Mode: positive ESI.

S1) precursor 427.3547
• 165.091 → 100 C10H13O2+
• 177.091 → 27 C11H13O2+
• 191.106 → 21 C12H15O2+
• 205.122 → 19 C13H17O2+
• 149.096 → 13 C10H13O+
• 166.094 → 11
• 163.111 → 11 C11H15O+
• 219.139 → 10
• 175.111 → 10 C12H15O+
• 203.107 → 9 C13H15O2+
ID: The ion is C29H47O2+. Class: Prenol lipids. Observed at 702 s.
Candidates for C29H46O2 [M+H]+, with the chance of each: CC(C)=CCCC(C)=CCCC(C)CCCC1(C)CCc2c(C)c(O)c(C)c(C)c2O1 46% | other 54%

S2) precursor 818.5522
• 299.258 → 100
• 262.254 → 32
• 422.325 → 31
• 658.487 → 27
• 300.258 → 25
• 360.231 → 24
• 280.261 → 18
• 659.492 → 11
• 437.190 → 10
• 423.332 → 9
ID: No annotation. Observed at 743 s.

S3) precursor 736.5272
• 736.532 → 100 C42H75NO7P+ (precursor)
• 184.072 → 30 C9H12O4+•
• 610.446 → 20
• 592.435 → 16 C31H63NO7P+ loss of C11H12
• 717.521 → 14
• 593.438 → 12
• 718.517 → 8 C42H73NO6P+ loss of H2O
• 611.448 → 8
• 181.083 → 5
• 719.537 → 5
ID: Level 3: PC O-34:6 | C42H74NO7P | [M+H]+. Observed at 803 s.

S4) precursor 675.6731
• 338.342 → 100 C22H44NO+
• 321.314 → 33 C22H41O+
• 339.344 → 25
• 303.304 → 22 C22H39+
• 184.072 → 12
• 149.132 → 8 C11H17+
• 135.117 → 7 C10H15+
• 163.147 → 7 C12H19+
• 322.319 → 7
• 212.199 → 6
ID: The ion is C44H87N2O2+. Class: Fatty Acyls. Observed at 837 s.

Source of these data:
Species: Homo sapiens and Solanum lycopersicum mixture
MS platform: maXis
Material: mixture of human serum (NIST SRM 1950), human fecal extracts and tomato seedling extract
Extract: 70/30 methanol/water, SPE Oasis HLB
Serum percent: 25
Project: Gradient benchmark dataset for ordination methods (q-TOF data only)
